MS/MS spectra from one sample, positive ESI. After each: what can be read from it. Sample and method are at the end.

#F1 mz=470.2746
Top: 113.060 [C6H9O2+]. High: 177.127 [C12H17O+]. Mid: 107.085 [C8H11+] 121.101 [C9H13+] 161.132 [C12H17+] 179.143 [C12H19O+] 189.127 [C13H17O+] 205.122 [C13H17O2+] 207.138 [C13H19O2+] 235.133 [C14H19O3+] 249.148 [C15H21O3+] 279.158 [C16H23O4+] 435.237 [C24H35O7+]. Low: 119.085 123.080 147.080 163.075 219.123.
ID: Ion C24H40NO8+, likely [M+NH4]+ of C24H36O8; structure open. Elutes at 4.9 min.

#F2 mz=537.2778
Top: 537.279 [C25H42N2NaO9+ precursor]. High: 451.241 [C21H36N2NaO7+]. Mid: 113.060 [C6H9O2+] 197.078 [C8H14NaO4+]. Low: 255.170 277.152 [C13H22N2NaO3+] 449.262 [C22H38N2NaO6+] 493.286 [C24H42N2NaO7+].
ID: Ion C25H42N2NaO9+, likely [M+Na]+ of C25H42N2O9; structure open. Class: Carboxylic acids and derivatives. Elutes at 4.8 min.

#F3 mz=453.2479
Top: 113.060 [C6H9O2+]. High: 123.117 [C9H15+] 151.112 [C10H15O+] 235.133 [C14H19O3+]. Mid: 81.070 [C6H9+] 109.065 [C7H9O+] 109.101 [C8H13+] 207.138 [C13H19O2+] 453.248 [C24H37O8+ precursor]. Low: 83.086 95.085 107.085 121.101 123.081 129.054 [C6H9O3+] 133.101 [C10H13+] 151.076 279.159 357.154 371.170.
ID: The ion is C24H37O8+. Elutes at 5.6 min.

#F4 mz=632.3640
Top: 113.060 [C6H9O2+]. Mid: 123.117 [C9H15+] 151.112 [C10H15O+] 179.106 [C11H15O2+] 195.138 [C12H19O2+]. Low: 441.248.
ID: Ion C31H54NO12+, likely [M+NH4]+ of C31H50O12; structure open. Elutes at 5.5 min.

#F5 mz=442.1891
Top: 253.143 [C14H21O4+]. High: 81.070 [C6H9+] 339.126 [C17H23O5S+]. Mid: 79.054 [C6H7+] 113.060 [C6H9O2+] 135.080 [C9H11O+] 155.016 [C7H7O2S+]. Low: 99.080 109.065 119.085 163.112 164.016 167.107 264.268.
ID: Ion C21H32NO7S+, likely [M+NH4]+ of C21H28O7S; structure open. Elutes at 5.4 min.
Structure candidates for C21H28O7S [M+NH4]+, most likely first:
C=C(C)C(=O)OCC(CC)(COC(=O)C(=C)C)COS(=O)(=O)c1ccc(C)cc1 (in silico), p=0.15
none of these, p=0.85

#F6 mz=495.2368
Top: 143.070 [C7H11O3+]. High: 173.096 [C12H13O+]. Mid: 87.044 [C4H7O2+] 113.060 [C6H9O2+] 135.044 [C8H7O2+] 145.065 [C10H9O+] 171.080 [C12H11O+] 259.133 [C16H19O3+]. Low: 107.049 117.070 [C9H9+] 131.049 133.065 135.080 145.101 147.080 159.080 275.127.
ID: The ion is C29H35O7+. Elutes at 5.2 min.

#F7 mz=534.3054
Top: 113.060 [C6H9O2+] 291.159 [C17H23O4+]. High: 267.159 [C15H23O4+]. Mid: 89.060 133.086 135.080 [C9H11O+] 161.096 [C11H13O+]. Low: 133.065 205.122 223.133.
ID: Ion C29H44NO8+, likely [M+NH4]+ of C29H40O8; structure open. Elutes at 4.9 min.
Structure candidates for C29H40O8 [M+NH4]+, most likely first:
C=C(C)C(=O)OCCOCCOc1ccc(C(C)(C)c2ccc(OCCOCCOCCO)cc2)cc1 (in silico), p=0.21
none of these, p=0.79

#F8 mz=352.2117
Top: 113.060 [C6H9O2+]. High: 89.060. Mid: 123.117 [C9H15+] 133.086 135.080 [C9H11O+] 139.112 [C9H15O+] 143.070 [C7H11O3+] 195.123 [C8H19O5+] 277.143 [C16H21O4+] 335.185 [C19H27O5+] 335.222 335.280. Low: 85.101 [C6H13+] 111.117 161.096 [C11H13O+] 167.107 177.112.
ID: Ion C19H30NO5+, likely [M+NH4]+ of C19H26O5; structure open. Elutes at 5.1 min.

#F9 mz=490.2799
Top: 113.060 [C6H9O2+]. High: 135.080 [C9H11O+] 179.106 [C11H15O2+]. Low: 107.049.
ID: Ion C27H40NO7+, likely [M+NH4]+ of C27H36O7; structure open. Elutes at 4.9 min.

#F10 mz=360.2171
Top: 180.101 [C10H14NO2+] 192.101 [C11H14NO2+]. High: 152.070 [C8H10NO2+] 360.216 [C21H30NO4+ precursor]. Mid: 95.085 [C7H11+] 97.064 [C6H9O+] 107.085 [C8H11+] 108.080 [C7H10N+] 109.101 [C8H13+] 134.060 [C8H8NO+] 135.116 [C10H15+] 153.127 [C10H17O+] 164.070 [C9H10NO2+]. Low: 93.070 165.078 314.174.
ID: The ion is C21H30NO4+. Elutes at 5.1 min.

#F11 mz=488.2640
Top: 113.060 [C6H9O2+]. Mid: 131.070 [C6H11O3+] 179.107 [C11H15O2+] 247.133 [C15H19O3+] 265.143 [C15H21O4+]. Low: 135.080 225.131.
ID: Ion C27H38NO7+, likely [M+NH4]+ of C27H34O7; structure open. Class: Benzene and substituted derivatives. Elutes at 5.4 min.

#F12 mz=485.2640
Top: 179.107 [C11H15O2+] 213.123 [C10H17N2O3+]. High: 135.080 [C9H11O+]. Mid: 351.191 [C18H27N2O5+] 485.264 [C27H37N2O6+ precursor]. Low: 88.039 [C3H6NO2+] 107.049 121.065 [C8H9O+] 139.075 [C8H11O2+] 161.096 [C11H13O+] 170.117 307.165.
ID: The ion is C27H37N2O6+. Elutes at 4.8 min.

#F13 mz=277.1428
Top: 143.070 [C7H11O3+] 173.096 [C12H13O+]. High: 93.070 [C7H9+] 135.044 [C8H7O2+]. Mid: 79.054 [C6H7+] 81.070 [C6H9+] 87.044 [C4H7O2+] 91.054 [C7H7+] 95.085 [C7H11+] 105.070 [C8H9+] 107.049 [C7H7O+] 107.085 [C8H11+] 109.101 [C8H13+] 117.070 [C9H9+] 119.085 [C9H11+] 121.101 [C9H13+] 131.049 [C9H7O+] 133.101 [C10H13+] 135.117 [C10H15+] 145.065 [C10H9O+] 145.101 [C11H13+] 147.117 [C11H15+] 149.132 [C11H17+] 151.112 [C10H15O+] 161.132 [C12H17+] 163.148 [C12H19+] 203.107 [C13H15O2+] 235.169.
ID: The ion is C16H21O4+. Elutes at 5.3 min.

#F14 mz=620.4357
Top: 113.060 [C6H9O2+]. High: 89.060 [C4H9O2+] 133.086 [C6H13O3+] 277.216 [C18H29O2+]. Mid: 87.044 [C4H7O2+] 114.063 121.065 [C8H9O+] 131.070 [C6H11O3+] 135.080 [C9H11O+] 147.080 [C10H11O+] 165.091 [C10H13O2+] 177.112 [C8H17O4+] 223.133 [C13H19O3+] 233.190 [C16H25O+] 291.159 [C17H23O4+] 321.242 [C20H33O3+] 603.411 [C32H59O10+] 620.436 [C32H62NO10+ precursor]. Low: 149.096 161.096 175.097 [C8H15O4+] 179.107 191.107 209.117 [C12H17O3+] 259.205 265.143 447.346 491.284.
ID: Ion C32H62NO10+, likely [M+NH4]+ of C32H58O10; structure open. Elutes at 5.2 min.
Structure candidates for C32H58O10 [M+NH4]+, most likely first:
Igepal CA, CC(C)(C)CC(C)(C)c1ccc(OCCOCCOCCOCCOCCOCCOCCOCCOCCO)cc1, p=0.48
CCCCCCCCc1ccc(OCCOCCOCCOCCOCCOCCOCCOCCOCCO)cc1, p=0.10
none of these, p=0.42

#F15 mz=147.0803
Top: 119.085 [C9H11+] 147.080 [C10H11O+ precursor]. Mid: 91.054 [C7H7+] 137.096. Low: 117.070 [C9H9+] 134.073.
ID: The ion is C10H11O+. Class: Benzene and substituted derivatives. Elutes at 5.0 min.

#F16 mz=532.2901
Top: 113.060 [C6H9O2+] 131.070 [C6H11O3+]. Mid: 135.080 [C9H11O+] 175.096 [C8H15O4+] 179.106 [C11H15O2+] 247.132 [C15H19O3+] 265.143 [C15H21O4+] 291.158 [C17H23O4+].
ID: Ion C29H42NO8+, likely [M+NH4]+ of C29H38O8; structure open. Class: Benzene and substituted derivatives. Elutes at 5.3 min.

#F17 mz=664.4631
Top: 89.060 [C4H9O2+] 113.060 [C6H9O2+] 133.086 [C6H13O3+]. High: 233.190 [C16H25O+] 277.216 [C18H29O2+]. Mid: 87.044 [C4H7O2+] 121.065 [C8H9O+] 131.070 [C6H11O3+] 135.080 [C9H11O+] 147.080 [C10H11O+] 149.096 [C10H13O+] 165.091 [C10H13O2+] 177.112 [C8H17O4+] 191.106 [C12H15O2+] 223.133 [C13H19O3+] 321.243 [C20H33O3+] 647.436 [C34H63O11+] 664.463 [C34H66NO11+ precursor]. Low: 163.112 175.096 [C8H15O4+] 193.122 209.117 [C12H17O3+] 235.133 259.205 [C18H27O+] 291.159 309.166 447.347 535.312 [C26H47O11+].
ID: Ion C34H66NO11+, likely [M+NH4]+ of C34H62O11; structure open. Elutes at 5.2 min.
Structure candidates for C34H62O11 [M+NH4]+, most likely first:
Oxtoxynol-10, CC(C)(C)CC(C)(C)c1ccc(OCCOCCOCCOCCOCCOCCOCCOCCOCCOCCO)cc1, p=0.48
CCCCCCCCc1ccc(OCCOCCOCCOCCOCCOCCOCCOCCOCCOCCO)cc1, p=0.10
none of these, p=0.42

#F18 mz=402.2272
Top: 119.049 [C8H7O+] 179.107 [C11H15O2+]. High: 113.060 [C6H9O2+] 135.080 [C9H11O+]. Mid: 107.049 [C7H7O+] 137.060 [C8H9O2+]. Low: 91.054 247.133.
ID: The ion is C23H32NO5+. Elutes at 5.3 min.

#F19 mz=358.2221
Top: 95.086 [C7H11+] 113.060 [C6H9O2+] 167.107 [C10H15O2+]. Mid: 87.044 [C4H7O2+] 123.080 [C8H11O+]. Low: 191.107.
ID: The ion is C18H32NO6+. Class: Carboxylic acids and derivatives. Elutes at 4.9 min.

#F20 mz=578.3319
Top: 113.060 [C6H9O2+] 291.158 [C17H23O4+]. Mid: 89.060 135.080 [C9H11O+] 161.096 [C11H13O+] 311.185 [C17H27O5+]. Low: 133.065 205.122 [C13H17O2+] 223.133.
ID: Ion C31H48NO9+, likely [M+NH4]+ of C31H44O9; structure open. Elutes at 4.9 min.
Structure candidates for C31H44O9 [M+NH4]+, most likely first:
C=C(C)C(=O)OCCOCCOc1ccc(C(C)(C)c2ccc(OCCOCCOCCOCCO)cc2)cc1 (in silico), p=0.19
none of these, p=0.81

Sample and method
Source: Homo sapiens
MS platform: Q Exactive
Method: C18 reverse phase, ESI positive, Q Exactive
Extract: methanol-water (1:1)
Material: tooth powder
Clinical group: no disease reported
Project: phase2 1000 teeth
MassIVE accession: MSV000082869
